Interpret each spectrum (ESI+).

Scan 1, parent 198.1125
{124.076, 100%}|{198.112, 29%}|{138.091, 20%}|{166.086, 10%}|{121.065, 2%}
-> Ion C10H16NO3+, likely [M+H]+ of C10H15NO3; structure open. Observed at 4.2 min.
Peak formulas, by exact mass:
124.076 C7H10NO+ (C3H6O2 lost)
138.091 C8H12NO+ (C2H4O2 lost)
166.086 C9H12NO2+ (CH4O lost)
198.112 C10H16NO3+ (precursor)

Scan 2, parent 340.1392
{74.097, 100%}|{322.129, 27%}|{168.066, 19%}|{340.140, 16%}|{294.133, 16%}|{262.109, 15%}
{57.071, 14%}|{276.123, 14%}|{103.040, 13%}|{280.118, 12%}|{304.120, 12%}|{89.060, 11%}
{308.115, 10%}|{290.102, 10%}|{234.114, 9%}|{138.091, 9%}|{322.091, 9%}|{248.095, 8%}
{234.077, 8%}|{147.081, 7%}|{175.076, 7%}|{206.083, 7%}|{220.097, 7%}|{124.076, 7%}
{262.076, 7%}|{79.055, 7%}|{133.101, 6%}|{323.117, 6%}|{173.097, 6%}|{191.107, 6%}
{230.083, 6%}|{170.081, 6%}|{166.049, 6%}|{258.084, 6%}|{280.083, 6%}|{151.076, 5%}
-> Ion C16H22NO7+, likely [M+H]+ of C16H21NO7; structure open. Observed at 3.3 min.
Peak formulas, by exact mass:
57.071 C4H9+
74.097 C4H12N+
79.055 C6H7+
89.060 C4H9O2+
103.040 C4H7O3+
124.076 C7H10NO+
133.101 C10H13+
138.091 C8H12NO+
147.081 C10H11O+ (C6H11NO6 lost)
151.076 C9H11O2+ (C7H11NO5 lost)
168.066 C8H10NO3+ (C8H12O4 lost)
170.081 C8H12NO3+ (C8H10O4 lost)
173.097 C12H13O+ (C4H9NO6 lost)
175.076 C11H11O2+ (C5H11NO5 lost)
191.107 C12H15O2+ (C4H7NO5 lost)
206.083 C11H12NO3+ (C5H10O4 lost)
220.097 C12H14NO3+ (C4H8O4 lost)
230.083 C13H12NO3+ (C3H10O4 lost)
234.077 C12H12NO4+ (C4H10O3 lost)
234.114 C13H16NO3+ (C3H6O4 lost)
262.109 C14H16NO4+ (C2H6O3 lost)
276.123 C15H18NO4+ (CH2O2 + H2O lost)
280.083 C13H14NO6+ (C3H8O lost)
280.118 C14H18NO5+ (C2H4O2 lost)
308.115 C15H18NO6+ (CH4O lost)
322.129 C16H20NO6+ (H2O lost)
340.140 C16H22NO7+ (precursor)

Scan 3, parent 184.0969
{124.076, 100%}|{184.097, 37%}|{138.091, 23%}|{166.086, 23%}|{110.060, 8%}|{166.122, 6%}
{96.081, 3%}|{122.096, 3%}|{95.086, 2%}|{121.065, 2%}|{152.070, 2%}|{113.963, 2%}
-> The ion is C9H14NO3+. Observed at 3.3 min.
Peak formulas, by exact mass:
110.060 C6H8NO+ (C3H6O2 lost)
124.076 C7H10NO+ (C2H4O2 lost)
138.091 C8H12NO+ (CH2O2 lost)
166.086 C9H12NO2+ (H2O lost)
184.097 C9H14NO3+ (precursor)

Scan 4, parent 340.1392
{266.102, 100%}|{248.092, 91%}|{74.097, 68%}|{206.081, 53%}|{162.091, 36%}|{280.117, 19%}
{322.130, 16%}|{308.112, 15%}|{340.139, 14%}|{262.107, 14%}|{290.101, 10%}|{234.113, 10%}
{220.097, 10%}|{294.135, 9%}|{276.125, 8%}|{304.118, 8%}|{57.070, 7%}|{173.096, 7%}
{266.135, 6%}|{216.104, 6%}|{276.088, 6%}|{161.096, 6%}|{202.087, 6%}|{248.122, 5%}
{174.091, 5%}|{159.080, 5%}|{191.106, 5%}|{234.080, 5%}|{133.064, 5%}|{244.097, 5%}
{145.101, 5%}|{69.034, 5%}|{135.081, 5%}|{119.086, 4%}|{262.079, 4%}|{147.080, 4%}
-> Ion C16H22NO7+, likely [M+H]+ of C16H21NO7; structure open. Observed at 3.6 min.
Peak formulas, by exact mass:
57.070 C4H9+
69.034 C4H5O+
74.097 C4H12N+
119.086 C9H11+
133.064 C9H9O+
135.081 C9H11O+
145.101 C11H13+ (C5H9NO7 lost)
159.080 C11H11O+ (C5H11NO6 lost)
161.096 C11H13O+ (C5H9NO6 lost)
173.096 C12H13O+ (C4H9NO6 lost)
174.091 C11H12NO+ (C5H10O6 lost)
202.087 C12H12NO2+ (C4H10O5 lost)
206.081 C11H12NO3+ (C5H10O4 lost)
220.097 C12H14NO3+ (C4H8O4 lost)
234.113 C13H16NO3+ (C3H6O4 lost)
244.097 C14H14NO3+ (C2H8O4 lost)
248.092 C13H14NO4+ (C3H8O3 lost)
262.107 C14H16NO4+ (C2H6O3 lost)
266.102 C13H16NO5+ (C3H6O2 lost)
276.088 C14H14NO5+ (C2H8O2 lost)
294.135 C15H20NO5+ (CH2O2 lost)
304.118 C16H18NO5+ (2 H2O lost)
322.130 C16H20NO6+ (H2O lost)
340.139 C16H22NO7+ (precursor)

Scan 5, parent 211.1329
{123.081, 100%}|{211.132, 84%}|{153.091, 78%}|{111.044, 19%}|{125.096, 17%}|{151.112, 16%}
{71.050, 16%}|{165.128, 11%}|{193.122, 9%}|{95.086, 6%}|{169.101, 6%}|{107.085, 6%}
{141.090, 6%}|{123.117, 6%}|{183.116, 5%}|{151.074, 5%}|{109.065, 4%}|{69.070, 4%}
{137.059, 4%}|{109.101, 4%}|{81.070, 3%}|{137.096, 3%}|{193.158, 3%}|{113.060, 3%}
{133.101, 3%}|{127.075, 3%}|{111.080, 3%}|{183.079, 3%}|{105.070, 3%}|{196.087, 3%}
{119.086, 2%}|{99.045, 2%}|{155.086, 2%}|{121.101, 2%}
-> The ion is C12H19O3+. Observed at 6.1 min.
Peak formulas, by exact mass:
69.070 C5H9+ (C7H10O3 lost)
71.050 C4H7O+ (C8H12O2 lost)
95.086 C7H11+ (C5H8O3 lost)
107.085 C8H11+ (C4H8O3 lost)
109.065 C7H9O+ (C5H10O2 lost)
109.101 C8H13+ (C4H6O3 lost)
111.044 C6H7O2+ (C6H12O lost)
123.081 C8H11O+ (C4H8O2 lost)
123.117 C9H15+ (C3H4O3 lost)
125.096 C8H13O+ (C4H6O2 lost)
141.090 C8H13O2+ (C4H6O lost)
151.112 C10H15O+ (C2H4O2 lost)
153.091 C9H13O2+ (C3H6O lost)
165.128 C11H17O+ (CH2O2 lost)
193.122 C12H17O2+ (H2O lost)
211.132 C12H19O3+ (precursor)

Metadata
Source given for the study: environmental samples
Acquired on: Q Exactive
Preparation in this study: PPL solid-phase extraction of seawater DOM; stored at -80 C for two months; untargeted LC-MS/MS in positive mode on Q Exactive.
Sample: material: seawater dissolved organic matter (PPL extract); setting: CTD cast seawater; method: LC-MS/MS positive mode, Q Exactive
Project: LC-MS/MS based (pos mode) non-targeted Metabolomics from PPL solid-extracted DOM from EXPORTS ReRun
